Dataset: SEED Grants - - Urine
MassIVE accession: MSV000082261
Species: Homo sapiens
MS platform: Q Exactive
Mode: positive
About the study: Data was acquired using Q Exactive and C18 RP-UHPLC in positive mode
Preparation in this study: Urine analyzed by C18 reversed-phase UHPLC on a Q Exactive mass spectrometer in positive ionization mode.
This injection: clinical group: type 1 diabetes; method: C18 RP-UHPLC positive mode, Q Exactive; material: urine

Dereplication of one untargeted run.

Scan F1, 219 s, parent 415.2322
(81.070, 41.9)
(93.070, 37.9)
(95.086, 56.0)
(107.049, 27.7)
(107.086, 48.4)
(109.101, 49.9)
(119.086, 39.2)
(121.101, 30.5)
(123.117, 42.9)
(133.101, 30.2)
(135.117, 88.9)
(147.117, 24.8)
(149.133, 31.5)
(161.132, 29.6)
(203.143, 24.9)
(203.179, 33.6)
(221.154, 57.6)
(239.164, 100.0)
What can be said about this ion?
Composition C21H35O8+; not identified further.
Fragment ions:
  81.070: C6H9+
  93.070: C7H9+
  95.086: C7H11+
  107.049: C7H7O+
  107.086: C8H11+
  109.101: C8H13+
  119.086: C9H11+
  121.101: C9H13+
  123.117: C9H15+
  133.101: C10H13+
  135.117: C10H15+
  147.117: C11H15+
  149.133: C11H17+
  161.132: C12H17+
  203.143: C14H19O+
  203.179: C15H23+
  221.154: C14H21O2+
  239.164: C14H23O3+

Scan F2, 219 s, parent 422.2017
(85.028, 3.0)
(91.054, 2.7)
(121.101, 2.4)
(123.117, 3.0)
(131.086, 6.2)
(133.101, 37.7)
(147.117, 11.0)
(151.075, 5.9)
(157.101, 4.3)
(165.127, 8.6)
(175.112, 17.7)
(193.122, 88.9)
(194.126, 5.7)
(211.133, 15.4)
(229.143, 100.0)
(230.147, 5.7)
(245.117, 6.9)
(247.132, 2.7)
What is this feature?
C18H32NO10+; most likely C18H28O10 as [M+NH4]+. No structure assigned.
Fragment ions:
  131.086: C10H11+
  133.101: C10H13+
  147.117: C11H15+
  151.075: C9H11O2+
  157.101: C12H13+
  165.127: C11H17O+
  175.112: C12H15O+
  193.122: C12H17O2+
  211.133: C12H19O3+
  229.143: C12H21O4+
  245.117: C15H17O3+

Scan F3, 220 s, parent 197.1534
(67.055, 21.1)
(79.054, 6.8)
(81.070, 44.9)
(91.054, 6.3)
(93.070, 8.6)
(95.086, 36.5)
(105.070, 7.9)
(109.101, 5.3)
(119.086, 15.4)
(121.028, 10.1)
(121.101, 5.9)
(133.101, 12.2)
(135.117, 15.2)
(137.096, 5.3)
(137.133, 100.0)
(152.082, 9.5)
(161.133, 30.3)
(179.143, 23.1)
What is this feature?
Composition C12H21O2+; not identified further.
Fragment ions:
  67.055: C5H7+
  79.054: C6H7+
  81.070: C6H9+
  91.054: C7H7+
  93.070: C7H9+
  95.086: C7H11+
  105.070: C8H9+
  109.101: C8H13+
  119.086: C9H11+
  121.101: C9H13+
  133.101: C10H13+
  135.117: C10H15+
  137.096: C9H13O+
  137.133: C10H17+
  161.133: C12H17+
  179.143: C12H19O+

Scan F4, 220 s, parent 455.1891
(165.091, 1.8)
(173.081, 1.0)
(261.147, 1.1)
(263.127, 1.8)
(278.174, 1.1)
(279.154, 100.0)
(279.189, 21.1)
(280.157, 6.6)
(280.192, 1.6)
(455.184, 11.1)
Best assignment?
Not annotated.

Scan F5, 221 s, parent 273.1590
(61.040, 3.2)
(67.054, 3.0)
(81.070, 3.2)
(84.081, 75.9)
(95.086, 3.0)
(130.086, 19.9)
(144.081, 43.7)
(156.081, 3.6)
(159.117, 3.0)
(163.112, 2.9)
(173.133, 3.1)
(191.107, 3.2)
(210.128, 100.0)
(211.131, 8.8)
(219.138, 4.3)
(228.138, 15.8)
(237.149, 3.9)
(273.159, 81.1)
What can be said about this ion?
C16H21N2O2+; most likely C16H20N2O2 as [M+H]+. No structure assigned.
Fragment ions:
  84.081: C5H10N+
  130.086: C6H12NO2+
  144.081: C10H10N+
  210.128: C15H16N+
  219.138: C14H19O2+
  228.138: C15H18NO+
  273.159: C16H21N2O2+ (precursor)

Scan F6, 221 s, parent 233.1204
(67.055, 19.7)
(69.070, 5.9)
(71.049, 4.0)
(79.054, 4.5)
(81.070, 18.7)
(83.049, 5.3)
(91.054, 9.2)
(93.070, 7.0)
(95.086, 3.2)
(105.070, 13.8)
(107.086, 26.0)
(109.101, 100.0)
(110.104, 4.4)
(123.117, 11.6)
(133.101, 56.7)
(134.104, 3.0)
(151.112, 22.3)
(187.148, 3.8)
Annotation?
Precursor ion composition C11H21O3S+; no structure assigned.
Fragment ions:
  67.055: C5H7+
  69.070: C5H9+
  71.049: C4H7O+
  79.054: C6H7+
  81.070: C6H9+
  83.049: C5H7O+
  91.054: C7H7+
  93.070: C7H9+
  105.070: C8H9+
  107.086: C8H11+
  109.101: C8H13+
  123.117: C9H15+
  133.101: C10H13+
  151.112: C10H15O+

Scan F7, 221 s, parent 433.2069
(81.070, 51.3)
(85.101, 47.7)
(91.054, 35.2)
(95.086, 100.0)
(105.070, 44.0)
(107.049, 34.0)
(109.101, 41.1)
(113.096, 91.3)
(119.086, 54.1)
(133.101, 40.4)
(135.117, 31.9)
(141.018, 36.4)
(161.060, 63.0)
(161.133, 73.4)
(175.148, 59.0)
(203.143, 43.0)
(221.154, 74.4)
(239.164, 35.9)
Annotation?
C20H33O10+; most likely C20H32O10 as [M+H]+. No structure assigned.
Fragment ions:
  81.070: C6H9+
  85.101: C6H13+
  91.054: C7H7+
  95.086: C7H11+
  105.070: C8H9+
  107.049: C7H7O+
  109.101: C8H13+
  113.096: C7H13O+
  119.086: C9H11+
  133.101: C10H13+
  135.117: C10H15+
  141.018: C6H5O4+
  161.060: C10H9O2+
  161.133: C12H17+
  175.148: C13H19+
  203.143: C14H19O+
  221.154: C14H21O2+
  239.164: C14H23O3+

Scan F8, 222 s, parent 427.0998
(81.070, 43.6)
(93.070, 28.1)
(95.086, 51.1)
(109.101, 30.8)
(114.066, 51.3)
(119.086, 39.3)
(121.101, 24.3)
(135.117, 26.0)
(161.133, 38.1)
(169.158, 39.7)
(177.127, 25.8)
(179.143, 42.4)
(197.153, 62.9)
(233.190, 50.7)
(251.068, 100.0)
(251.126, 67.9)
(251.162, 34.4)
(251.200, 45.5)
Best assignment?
C20H20NaO9+; most likely C20H20O9 as [M+Na]+. No structure assigned.
Structure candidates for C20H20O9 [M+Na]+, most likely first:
  Resveratrol-3-O-glucuronide, O=C(O)C1OC(Oc2cc(O)cc(C=Cc3ccc(O)cc3)c2)C(O)C(O)C1O: 0.08
  Resveratrol 4'-O-glucuronide, O=C(O)C1OC(Oc2ccc(C=Cc3cc(O)cc(O)c3)cc2)C(O)C(O)C1O: 0.05
  none of these: 0.87
Fragment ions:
  81.070: C6H9+
  93.070: C7H9+
  95.086: C7H11+
  109.101: C8H13+
  119.086: C9H11+
  121.101: C9H13+
  135.117: C10H15+
  161.133: C12H17+
  177.127: C12H17O+
  251.068: C14H12NaO3+

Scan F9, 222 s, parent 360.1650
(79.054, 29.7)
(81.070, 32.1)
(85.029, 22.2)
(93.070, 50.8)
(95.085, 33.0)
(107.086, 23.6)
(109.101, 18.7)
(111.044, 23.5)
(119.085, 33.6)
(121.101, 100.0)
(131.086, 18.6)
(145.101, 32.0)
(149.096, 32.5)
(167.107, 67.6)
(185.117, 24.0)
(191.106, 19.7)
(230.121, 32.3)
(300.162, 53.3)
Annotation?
C16H26NO8+; most likely C16H22O8 as [M+NH4]+. No structure assigned.
Fragment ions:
  79.054: C6H7+
  81.070: C6H9+
  85.029: C4H5O2+
  93.070: C7H9+
  95.085: C7H11+
  107.086: C8H11+
  109.101: C8H13+
  111.044: C6H7O2+
  119.085: C9H11+
  121.101: C9H13+
  131.086: C10H11+
  145.101: C11H13+
  149.096: C10H13O+
  167.107: C10H15O2+
  185.117: C10H17O3+
  191.106: C12H15O2+

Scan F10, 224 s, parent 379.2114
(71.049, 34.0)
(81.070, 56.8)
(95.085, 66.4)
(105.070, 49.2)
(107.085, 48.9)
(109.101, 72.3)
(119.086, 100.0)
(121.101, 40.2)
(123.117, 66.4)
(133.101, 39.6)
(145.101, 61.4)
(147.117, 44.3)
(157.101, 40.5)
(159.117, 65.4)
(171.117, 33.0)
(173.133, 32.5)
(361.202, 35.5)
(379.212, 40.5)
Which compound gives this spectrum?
Composition C21H31O6+; not identified further.
Fragment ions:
  71.049: C4H7O+
  81.070: C6H9+
  95.085: C7H11+
  105.070: C8H9+
  107.085: C8H11+
  109.101: C8H13+
  119.086: C9H11+
  121.101: C9H13+
  123.117: C9H15+
  133.101: C10H13+
  145.101: C11H13+
  147.117: C11H15+
  157.101: C12H13+
  159.117: C12H15+
  171.117: C13H15+
  173.133: C13H17+
  361.202: C21H29O5+
  379.212: C21H31O6+ (precursor)

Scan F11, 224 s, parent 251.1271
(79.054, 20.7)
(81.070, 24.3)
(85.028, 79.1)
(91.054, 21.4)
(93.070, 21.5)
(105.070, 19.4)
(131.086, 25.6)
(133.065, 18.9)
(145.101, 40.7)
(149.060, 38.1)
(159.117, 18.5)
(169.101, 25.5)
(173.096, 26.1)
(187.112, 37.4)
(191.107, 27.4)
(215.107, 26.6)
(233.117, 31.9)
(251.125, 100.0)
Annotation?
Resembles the [M+H]+ spectrum of 3-methylidene-4-[(E)-3-methyl-4-(4-methyl-5-oxooxolan-2-yl)but-2-enyl]oxolan-2-one (C=C1C(=O)OCC1CC=C(C)CC1CC(C)C(=O)O1, m/z 265.1434); the precursor differs by -CH2. Likely C14H18O4, observed as [M+H]+. Treat the relationship as a lead only. Co-elutes with F8, which gives this ion as a fragment: possibly formed in the source.
Fragment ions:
  79.054: C6H7+
  81.070: C6H9+
  85.028: C4H5O2+
  91.054: C7H7+
  93.070: C7H9+
  105.070: C8H9+
  131.086: C10H11+
  133.065: C9H9O+
  145.101: C11H13+
  149.060: C9H9O2+
  159.117: C12H15+
  169.101: C13H13+
  173.096: C12H13O+
  187.112: C13H15O+
  215.107: C14H15O2+
  251.125: C14H19O4+ (precursor)

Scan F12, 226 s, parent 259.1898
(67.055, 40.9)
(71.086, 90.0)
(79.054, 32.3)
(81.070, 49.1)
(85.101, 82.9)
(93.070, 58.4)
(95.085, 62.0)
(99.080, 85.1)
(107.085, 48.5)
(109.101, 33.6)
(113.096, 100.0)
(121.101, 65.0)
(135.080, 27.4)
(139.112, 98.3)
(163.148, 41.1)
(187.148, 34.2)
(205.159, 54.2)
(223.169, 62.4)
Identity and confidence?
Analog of FA 18:1;O2; mass difference -56.0626, -C4H8. Likely C14H26O4, observed as [M+H]+. The link is tentative.
Fragment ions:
  67.055: C5H7+
  71.086: C5H11+
  79.054: C6H7+
  81.070: C6H9+
  85.101: C6H13+
  93.070: C7H9+
  95.085: C7H11+
  99.080: C6H11O+
  107.085: C8H11+
  109.101: C8H13+
  113.096: C7H13O+
  121.101: C9H13+
  163.148: C12H19+
  187.148: C14H19+
  205.159: C14H21O+
  223.169: C14H23O2+

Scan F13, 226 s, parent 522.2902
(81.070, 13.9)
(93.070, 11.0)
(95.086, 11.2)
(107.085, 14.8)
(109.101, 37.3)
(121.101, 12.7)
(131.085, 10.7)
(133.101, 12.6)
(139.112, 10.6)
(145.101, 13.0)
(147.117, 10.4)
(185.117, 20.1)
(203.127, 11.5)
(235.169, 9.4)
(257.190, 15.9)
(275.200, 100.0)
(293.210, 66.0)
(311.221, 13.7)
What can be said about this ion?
C24H44NO11+; most likely C24H40O11 as [M+NH4]+. No structure assigned. Class: Fatty Acyls.
Fragment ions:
  81.070: C6H9+
  93.070: C7H9+
  95.086: C7H11+
  107.085: C8H11+
  109.101: C8H13+
  121.101: C9H13+
  131.085: C10H11+
  133.101: C10H13+
  139.112: C9H15O+
  145.101: C11H13+
  147.117: C11H15+
  185.117: C10H17O3+
  203.127: C10H19O4+
  235.169: C15H23O2+
  257.190: C18H25O+
  275.200: C18H27O2+
  293.210: C18H29O3+
  311.221: C18H31O4+

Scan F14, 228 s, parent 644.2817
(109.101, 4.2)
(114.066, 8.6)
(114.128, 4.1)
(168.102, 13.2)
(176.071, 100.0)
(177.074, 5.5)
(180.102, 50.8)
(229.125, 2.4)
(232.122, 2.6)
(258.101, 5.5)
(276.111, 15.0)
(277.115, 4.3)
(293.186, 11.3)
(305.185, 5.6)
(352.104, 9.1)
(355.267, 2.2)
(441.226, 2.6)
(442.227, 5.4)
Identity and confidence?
Unknown.

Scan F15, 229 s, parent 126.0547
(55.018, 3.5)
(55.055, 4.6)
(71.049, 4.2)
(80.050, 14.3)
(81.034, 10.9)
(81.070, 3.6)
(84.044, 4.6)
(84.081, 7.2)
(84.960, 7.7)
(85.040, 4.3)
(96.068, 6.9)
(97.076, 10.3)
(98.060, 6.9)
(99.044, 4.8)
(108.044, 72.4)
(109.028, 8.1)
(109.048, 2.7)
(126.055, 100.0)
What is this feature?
Composition C6H8NO2+; not identified further.
Fragment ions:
  55.018: C3H3O+
  55.055: C4H7+
  71.049: C4H7O+
  80.050: C5H6N+
  81.034: C5H5O+
  84.044: C4H6NO+
  98.060: C5H8NO+
  99.044: C5H7O2+
  108.044: C6H6NO+
  109.028: C6H5O2+
  126.055: C6H8NO2+ (precursor)

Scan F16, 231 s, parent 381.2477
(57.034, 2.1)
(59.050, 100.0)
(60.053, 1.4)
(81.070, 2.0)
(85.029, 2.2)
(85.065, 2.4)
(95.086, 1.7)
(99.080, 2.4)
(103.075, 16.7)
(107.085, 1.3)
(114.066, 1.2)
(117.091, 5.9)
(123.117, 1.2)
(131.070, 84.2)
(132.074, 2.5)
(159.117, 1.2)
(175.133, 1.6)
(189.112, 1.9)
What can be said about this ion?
C18H37O8+; most likely C18H36O8 as [M+H]+. No structure assigned. Class: Organooxygen compounds.
Structure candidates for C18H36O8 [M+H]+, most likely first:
  CC(O)COC(C)COC(C)COC(C)COC(C)COC(C)C(=O)O (in silico): 0.18
  CC(O)COC(C)COC(C)COC(C)C(=O)OC(C)COC(C)CO: 0.05
  CC(O)COC(C)COC(C)COC(C)COC(C)COCCC(=O)O: 0.03
  none of these: 0.74
Fragment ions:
  59.050: C3H7O+
  103.075: C5H11O2+
  117.091: C6H13O2+
  131.070: C6H11O3+

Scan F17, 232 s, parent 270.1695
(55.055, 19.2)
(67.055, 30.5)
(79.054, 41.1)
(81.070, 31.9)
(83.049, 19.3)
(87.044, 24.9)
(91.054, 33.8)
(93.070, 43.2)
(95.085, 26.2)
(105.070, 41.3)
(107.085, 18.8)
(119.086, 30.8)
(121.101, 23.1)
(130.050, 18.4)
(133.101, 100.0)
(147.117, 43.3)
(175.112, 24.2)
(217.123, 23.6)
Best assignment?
Ion formula probably C14H24NO4+.
Fragment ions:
  55.055: C4H7+
  67.055: C5H7+
  79.054: C6H7+
  81.070: C6H9+
  83.049: C5H7O+
  87.044: C4H7O2+
  91.054: C7H7+
  93.070: C7H9+
  95.085: C7H11+
  105.070: C8H9+
  107.085: C8H11+
  119.086: C9H11+
  121.101: C9H13+
  133.101: C10H13+
  147.117: C11H15+
  175.112: C12H15O+
  217.123: C14H17O2+

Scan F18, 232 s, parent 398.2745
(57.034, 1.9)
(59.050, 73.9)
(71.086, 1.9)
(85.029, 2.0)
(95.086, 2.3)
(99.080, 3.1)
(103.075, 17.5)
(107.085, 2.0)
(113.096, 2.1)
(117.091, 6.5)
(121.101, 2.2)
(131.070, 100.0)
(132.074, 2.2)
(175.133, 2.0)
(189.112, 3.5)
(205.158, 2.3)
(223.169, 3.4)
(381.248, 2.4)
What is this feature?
C18H40NO8+; most likely C18H36O8 as [M+NH4]+. No structure assigned.
Structure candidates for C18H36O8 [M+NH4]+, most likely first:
  CC(O)COC(C)COC(C)COC(C)COC(C)COC(C)C(=O)O (in silico): 0.20
  CC(O)COC(C)COC(C)COC(C)C(=O)OC(C)COC(C)CO: 0.03
  none of these: 0.77
Fragment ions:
  59.050: C3H7O+
  103.075: C5H11O2+
  117.091: C6H13O2+
  131.070: C6H11O3+

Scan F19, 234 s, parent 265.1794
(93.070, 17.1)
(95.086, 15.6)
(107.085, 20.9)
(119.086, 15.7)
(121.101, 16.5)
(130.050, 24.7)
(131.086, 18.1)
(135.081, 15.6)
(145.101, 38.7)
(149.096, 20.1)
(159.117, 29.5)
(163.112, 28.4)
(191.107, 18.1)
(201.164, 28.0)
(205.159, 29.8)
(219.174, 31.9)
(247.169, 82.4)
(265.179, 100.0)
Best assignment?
Composition C16H25O3+; not identified further.
Fragment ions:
  93.070: C7H9+
  95.086: C7H11+
  107.085: C8H11+
  119.086: C9H11+
  121.101: C9H13+
  131.086: C10H11+
  135.081: C9H11O+
  145.101: C11H13+
  149.096: C10H13O+
  159.117: C12H15+
  163.112: C11H15O+
  191.107: C12H15O2+
  201.164: C15H21+
  205.159: C14H21O+
  219.174: C15H23O+
  247.169: C16H23O2+
  265.179: C16H25O3+ (precursor)

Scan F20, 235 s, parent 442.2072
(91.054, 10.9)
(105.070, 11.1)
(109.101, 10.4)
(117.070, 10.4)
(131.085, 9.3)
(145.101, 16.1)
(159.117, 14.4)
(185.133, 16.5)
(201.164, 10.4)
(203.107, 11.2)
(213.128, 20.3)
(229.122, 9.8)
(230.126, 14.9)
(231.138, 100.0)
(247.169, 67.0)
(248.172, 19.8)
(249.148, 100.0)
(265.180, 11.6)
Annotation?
C21H32NO9+; most likely C21H28O9 as [M+NH4]+. No structure assigned.
Fragment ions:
  91.054: C7H7+
  105.070: C8H9+
  109.101: C8H13+
  117.070: C9H9+
  131.085: C10H11+
  145.101: C11H13+
  159.117: C12H15+
  185.133: C14H17+
  201.164: C15H21+
  203.107: C13H15O2+
  213.128: C15H17O+
  229.122: C15H17O2+
  231.138: C15H19O2+
  247.169: C16H23O2+
  249.148: C15H21O3+
  265.180: C16H25O3+

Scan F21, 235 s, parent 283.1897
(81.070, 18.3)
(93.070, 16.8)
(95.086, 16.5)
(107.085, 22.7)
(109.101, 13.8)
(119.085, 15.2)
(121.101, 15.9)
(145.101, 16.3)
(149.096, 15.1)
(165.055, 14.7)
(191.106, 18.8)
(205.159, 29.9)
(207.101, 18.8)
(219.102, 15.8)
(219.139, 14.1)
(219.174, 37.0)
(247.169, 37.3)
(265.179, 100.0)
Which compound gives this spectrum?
C16H27O4+; most likely C16H26O4 as [M+H]+. No structure assigned.
Fragment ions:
  81.070: C6H9+
  93.070: C7H9+
  95.086: C7H11+
  107.085: C8H11+
  109.101: C8H13+
  119.085: C9H11+
  121.101: C9H13+
  145.101: C11H13+
  149.096: C10H13O+
  205.159: C14H21O+
  219.174: C15H23O+
  247.169: C16H23O2+
  265.179: C16H25O3+

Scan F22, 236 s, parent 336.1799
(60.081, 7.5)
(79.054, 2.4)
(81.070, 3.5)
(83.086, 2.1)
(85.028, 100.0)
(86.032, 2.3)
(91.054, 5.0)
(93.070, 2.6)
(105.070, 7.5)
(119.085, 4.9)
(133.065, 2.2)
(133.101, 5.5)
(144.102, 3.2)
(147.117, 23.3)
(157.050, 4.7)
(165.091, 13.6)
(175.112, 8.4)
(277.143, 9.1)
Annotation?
Composition C18H26NO5+; not identified further.
Fragment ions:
  60.081: C3H10N+
  85.028: C4H5O2+
  91.054: C7H7+
  105.070: C8H9+
  119.085: C9H11+
  133.101: C10H13+
  147.117: C11H15+
  157.050: C7H9O4+
  165.091: C10H13O2+
  175.112: C12H15O+
  277.143: C16H21O4+

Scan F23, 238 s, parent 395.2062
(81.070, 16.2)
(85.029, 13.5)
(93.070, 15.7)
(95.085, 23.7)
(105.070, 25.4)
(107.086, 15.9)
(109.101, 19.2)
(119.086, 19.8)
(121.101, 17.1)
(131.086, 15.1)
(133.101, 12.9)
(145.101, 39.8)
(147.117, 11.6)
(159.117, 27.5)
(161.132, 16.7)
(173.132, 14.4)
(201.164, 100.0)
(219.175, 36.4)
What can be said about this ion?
Ion formula probably C21H31O7+.
Fragment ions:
  81.070: C6H9+
  85.029: C4H5O2+
  93.070: C7H9+
  95.085: C7H11+
  105.070: C8H9+
  107.086: C8H11+
  109.101: C8H13+
  119.086: C9H11+
  121.101: C9H13+
  131.086: C10H11+
  133.101: C10H13+
  145.101: C11H13+
  147.117: C11H15+
  159.117: C12H15+
  161.132: C12H17+
  173.132: C13H17+
  201.164: C15H21+
  219.175: C15H23O+

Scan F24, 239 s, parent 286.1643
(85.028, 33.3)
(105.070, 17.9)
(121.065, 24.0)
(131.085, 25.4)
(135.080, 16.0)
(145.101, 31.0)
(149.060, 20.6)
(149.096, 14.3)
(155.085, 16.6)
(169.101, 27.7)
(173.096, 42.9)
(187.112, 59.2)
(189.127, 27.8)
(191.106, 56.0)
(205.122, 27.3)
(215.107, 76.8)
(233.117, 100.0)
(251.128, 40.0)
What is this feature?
C14H24NO5+; most likely C14H20O5 as [M+NH4]+. No structure assigned.
Fragment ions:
  85.028: C4H5O2+
  105.070: C8H9+
  121.065: C8H9O+
  131.085: C10H11+
  135.080: C9H11O+
  145.101: C11H13+
  149.060: C9H9O2+
  149.096: C10H13O+
  155.085: C12H11+
  169.101: C13H13+
  173.096: C12H13O+
  187.112: C13H15O+
  189.127: C13H17O+
  191.106: C12H15O2+
  205.122: C13H17O2+
  215.107: C14H15O2+
  233.117: C14H17O3+
  251.128: C14H19O4+

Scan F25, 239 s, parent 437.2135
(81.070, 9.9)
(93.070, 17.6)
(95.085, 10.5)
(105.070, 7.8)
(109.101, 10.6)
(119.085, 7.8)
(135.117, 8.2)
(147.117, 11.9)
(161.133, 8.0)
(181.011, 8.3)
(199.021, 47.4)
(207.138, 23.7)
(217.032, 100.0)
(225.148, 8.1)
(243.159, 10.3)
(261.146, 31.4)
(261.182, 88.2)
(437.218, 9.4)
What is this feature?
C21H34NaO8+; most likely C21H34O8 as [M+Na]+. No structure assigned.
Fragment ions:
  81.070: C6H9+
  93.070: C7H9+
  95.085: C7H11+
  105.070: C8H9+
  109.101: C8H13+
  119.085: C9H11+
  135.117: C10H15+
  147.117: C11H15+
  161.133: C12H17+
  181.011: C6H6NaO5+
  199.021: C6H8NaO6+
  207.138: C13H19O2+
  217.032: C6H10NaO7+
  225.148: C13H21O3+
  243.159: C13H23O4+
  261.146: C14H22NaO3+
  261.182: C15H26NaO2+
  437.218: C21H34NaO8+ (precursor)

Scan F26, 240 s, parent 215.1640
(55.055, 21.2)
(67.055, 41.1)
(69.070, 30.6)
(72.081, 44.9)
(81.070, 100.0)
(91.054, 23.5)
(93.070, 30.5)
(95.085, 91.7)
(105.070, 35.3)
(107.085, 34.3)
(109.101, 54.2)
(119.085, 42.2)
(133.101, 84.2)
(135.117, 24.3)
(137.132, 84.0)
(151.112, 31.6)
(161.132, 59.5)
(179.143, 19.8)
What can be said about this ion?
C12H23O3+; most likely C12H22O3 as [M+H]+. No structure assigned.
Fragment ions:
  55.055: C4H7+
  67.055: C5H7+
  69.070: C5H9+
  81.070: C6H9+
  91.054: C7H7+
  93.070: C7H9+
  95.085: C7H11+
  105.070: C8H9+
  107.085: C8H11+
  109.101: C8H13+
  119.085: C9H11+
  133.101: C10H13+
  135.117: C10H15+
  137.132: C10H17+
  151.112: C10H15O+
  161.132: C12H17+
  179.143: C12H19O+

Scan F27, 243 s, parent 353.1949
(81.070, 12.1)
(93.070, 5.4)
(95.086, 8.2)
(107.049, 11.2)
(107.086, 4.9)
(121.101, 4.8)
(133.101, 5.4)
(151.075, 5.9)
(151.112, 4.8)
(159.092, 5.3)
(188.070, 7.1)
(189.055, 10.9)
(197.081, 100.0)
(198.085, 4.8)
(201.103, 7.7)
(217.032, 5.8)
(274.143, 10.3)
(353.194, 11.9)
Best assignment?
C19H29O6+; most likely C19H28O6 as [M+H]+. No structure assigned.
Structure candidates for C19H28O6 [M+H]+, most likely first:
  COC1=C(OC)C(=O)C(CCCCCCCCCC(=O)O)=C(C)C1=O: 0.08
  COc1c(O)c(C)c(CC=C(C)CCCC(C)C(=O)O)c(O)c1OC (in silico): 0.03
  none of these: 0.89
Fragment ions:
  81.070: C6H9+
  93.070: C7H9+
  95.086: C7H11+
  107.049: C7H7O+
  107.086: C8H11+
  121.101: C9H13+
  133.101: C10H13+
  151.075: C9H11O2+
  151.112: C10H15O+
  189.055: C11H9O3+
  197.081: C10H13O4+
  353.194: C19H29O6+ (precursor)

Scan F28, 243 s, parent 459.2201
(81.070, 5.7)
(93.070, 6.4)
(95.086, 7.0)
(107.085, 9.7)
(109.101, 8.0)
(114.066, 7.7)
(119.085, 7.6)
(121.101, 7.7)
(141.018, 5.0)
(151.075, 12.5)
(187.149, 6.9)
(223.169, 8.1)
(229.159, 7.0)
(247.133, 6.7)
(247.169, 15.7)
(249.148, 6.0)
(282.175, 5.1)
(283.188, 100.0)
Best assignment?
C20H36NaO10+; most likely C20H36O10 as [M+Na]+. No structure assigned. This ion alone may not settle the call.
Fragment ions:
  81.070: C6H9+
  93.070: C7H9+
  95.086: C7H11+
  107.085: C8H11+
  109.101: C8H13+
  119.085: C9H11+
  121.101: C9H13+
  141.018: C6H5O4+
  151.075: C9H11O2+
  187.149: C14H19+
  223.169: C14H23O2+
  229.159: C16H21O+
  247.133: C15H19O3+
  247.169: C16H23O2+
  249.148: C15H21O3+
  283.188: C14H28NaO4+

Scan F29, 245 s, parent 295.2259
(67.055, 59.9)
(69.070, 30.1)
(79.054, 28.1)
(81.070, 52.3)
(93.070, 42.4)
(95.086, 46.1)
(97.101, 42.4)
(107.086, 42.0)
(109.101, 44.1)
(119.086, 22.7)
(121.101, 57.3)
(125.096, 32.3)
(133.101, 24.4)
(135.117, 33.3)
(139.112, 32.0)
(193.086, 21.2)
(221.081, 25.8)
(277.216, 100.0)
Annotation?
Composition C18H31O3+; not identified further.
Fragment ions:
  67.055: C5H7+
  69.070: C5H9+
  79.054: C6H7+
  81.070: C6H9+
  93.070: C7H9+
  95.086: C7H11+
  97.101: C7H13+
  107.086: C8H11+
  109.101: C8H13+
  119.086: C9H11+
  121.101: C9H13+
  125.096: C8H13O+
  133.101: C10H13+
  135.117: C10H15+
  139.112: C9H15O+
  277.216: C18H29O2+
